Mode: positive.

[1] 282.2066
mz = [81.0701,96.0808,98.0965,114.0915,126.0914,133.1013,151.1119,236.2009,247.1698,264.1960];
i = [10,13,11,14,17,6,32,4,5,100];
assignment = ["C6H9+","C6H10N+","C6H12N+","C6H12NO+","C7H12NO+","","C10H15O+","C15H26NO+","C16H23O2+","C16H26NO2+"]
Result: Composition C16H28NO3+; not identified further. Confidence 1.00. Retention time: 524 s.

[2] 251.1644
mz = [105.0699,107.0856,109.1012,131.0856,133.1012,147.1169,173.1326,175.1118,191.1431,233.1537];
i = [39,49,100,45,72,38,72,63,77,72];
assignment = ["C8H9+","C8H11+","C8H13+","C10H11+","","C11H15+","C13H17+","C12H15O+","C13H19O+","C15H21O2+"]
Result: Level 3: related to the [M+H-2H2O]+ ion of Dihydroartemisinin, CC1CCC2C(C)C(O)OC3OC4(C)CCC1C32OO4, with +H2 (+2.0157 Da). Ion formula C15H23O3+. Most simply two more hydrogens (a reduced form), position undetermined. The link is tentative. Retention time: 524 s.

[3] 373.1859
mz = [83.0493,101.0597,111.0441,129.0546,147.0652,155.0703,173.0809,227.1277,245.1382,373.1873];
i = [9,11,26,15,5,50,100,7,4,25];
assignment = ["C5H7O+","C5H9O2+","C6H7O2+","C6H9O3+","C6H11O4+","C8H11O3+","C8H13O4+","C12H19O4+","C12H21O5+","C18H29O8+ precursor"]
Result: Composition C18H29O8+; not identified further. Confidence 0.92. Retention time: 531 s.

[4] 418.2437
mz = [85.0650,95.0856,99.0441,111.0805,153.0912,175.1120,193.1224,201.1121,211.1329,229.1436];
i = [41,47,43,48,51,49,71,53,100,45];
assignment = ["C5H9O+","C7H11+","C5H7O2+","C7H11O+","C9H13O2+","C12H15O+","C12H17O2+","C10H17O4+","C12H19O3+","C12H21O4+"]
Result: Composition C20H36NO8+; not identified further. Confidence 0.95. Retention time: 530 s.

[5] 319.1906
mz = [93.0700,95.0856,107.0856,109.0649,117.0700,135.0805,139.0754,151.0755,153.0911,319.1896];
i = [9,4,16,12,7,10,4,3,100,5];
assignment = ["C7H9+","","C8H11+","C7H9O+","C9H9+","C9H11O+","","","C9H13O2+","C19H27O4+ precursor"]
Result: C19H27O4+; most likely C19H26O4 as [M+H]+. No structure assigned. Confidence 0.71. Retention time: 525 s.

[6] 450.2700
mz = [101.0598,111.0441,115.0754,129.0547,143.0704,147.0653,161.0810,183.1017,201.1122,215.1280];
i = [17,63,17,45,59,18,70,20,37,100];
assignment = ["C5H9O2+","C6H7O2+","C6H11O2+","C6H9O3+","C7H11O3+","C6H11O4+","C7H13O4+","C10H15O3+","C10H17O4+","C11H19O4+"]
Result: C21H40NO9+; most likely C21H36O9 as [M+NH4]+. No structure assigned. Confidence 0.98. Retention time: 532 s.

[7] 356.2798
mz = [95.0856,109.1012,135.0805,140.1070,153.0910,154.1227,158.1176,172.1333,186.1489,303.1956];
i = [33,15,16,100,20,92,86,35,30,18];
assignment = ["C7H11+","C8H13+","C9H11O+","C8H14NO+","C9H13O2+","C9H16NO+","C8H16NO2+","C9H18NO2+","C10H20NO2+",""]
Result: Composition C20H38NO4+; not identified further. Confidence 1.00. Retention time: 525 s.

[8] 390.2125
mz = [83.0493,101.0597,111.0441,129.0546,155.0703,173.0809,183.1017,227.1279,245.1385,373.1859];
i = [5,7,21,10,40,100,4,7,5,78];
assignment = ["C5H7O+","C5H9O2+","C6H7O2+","C6H9O3+","C8H11O3+","C8H13O4+","","C12H19O4+","C12H21O5+","C18H29O8+"]
Result: C18H32NO8+; most likely C18H28O8 as [M+NH4]+. No structure assigned. Confidence 1.00. Retention time: 531 s.
Candidates for C18H28O8 [M+NH4]+, with the chance of each: O=C1CCCCC(=O)OCCOC(=O)CCCCC(=O)OCCCCO1 (in silico) 0.11 | other 0.89

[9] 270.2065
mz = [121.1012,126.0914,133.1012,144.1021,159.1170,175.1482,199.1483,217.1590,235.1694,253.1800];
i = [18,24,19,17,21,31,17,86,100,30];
assignment = ["","","","","C12H15+","C13H19+","C15H19+","C15H21O+","C15H23O2+","C15H25O3+"]
Result: Composition C15H28NO3+; not identified further. Confidence 1.00. Retention time: 531 s.

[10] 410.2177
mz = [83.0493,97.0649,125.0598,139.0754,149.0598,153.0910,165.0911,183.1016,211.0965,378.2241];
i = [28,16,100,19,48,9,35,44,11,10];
assignment = ["C5H7O+","C6H9O+","C7H9O2+","C8H11O2+","C9H9O2+","C9H13O2+","C10H13O2+","C10H15O3+","C11H15O4+",""]
Result: C21H32NO7+; most likely C21H28O7 as [M+NH4]+. No structure assigned. Confidence 0.90. Retention time: 528 s.

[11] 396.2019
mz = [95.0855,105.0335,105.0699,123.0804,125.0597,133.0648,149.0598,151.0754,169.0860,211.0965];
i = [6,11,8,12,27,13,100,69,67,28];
assignment = ["C7H11+","C7H5O+","C8H9+","","C7H9O2+","C9H9O+","C9H9O2+","C9H11O2+","C9H13O3+","C11H15O4+"]
Result: C20H30NO7+; most likely C20H26O7 as [M+NH4]+. No structure assigned. Confidence 0.99. Retention time: 533 s.

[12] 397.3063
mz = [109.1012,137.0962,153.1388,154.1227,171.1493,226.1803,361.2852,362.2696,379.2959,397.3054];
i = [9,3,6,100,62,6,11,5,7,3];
assignment = ["C8H13+","","C9H17N2+","C9H16NO+","C9H19N2O+","C13H24NO2+","C22H37N2O2+","C22H36NO3+","C22H39N2O3+","C22H41N2O4+ precursor"]
Result: C22H41N2O4+; most likely C22H40N2O4 as [M+H]+. No structure assigned. Class: Fatty Acyls. Confidence 0.85. Retention time: 523 s.
Candidates for C22H40N2O4 [M+H]+, with the chance of each: NC(=O)CC1(CNC(=O)CCCCCCCCCCCC(=O)O)CCCCC1 (in silico) 0.11 | other 0.89

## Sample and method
Source given for the study: environmental samples
MS platform: Q Exactive
Preparation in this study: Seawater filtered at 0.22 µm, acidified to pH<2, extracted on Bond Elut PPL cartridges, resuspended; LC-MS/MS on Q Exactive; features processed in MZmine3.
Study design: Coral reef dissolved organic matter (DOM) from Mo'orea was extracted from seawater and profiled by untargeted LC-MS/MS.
Method: Q Exactive LC-MS/MS, PPL extract
Setting: coral reef, Mo'orea
Material: seawater DOM (PPL extract)
Project: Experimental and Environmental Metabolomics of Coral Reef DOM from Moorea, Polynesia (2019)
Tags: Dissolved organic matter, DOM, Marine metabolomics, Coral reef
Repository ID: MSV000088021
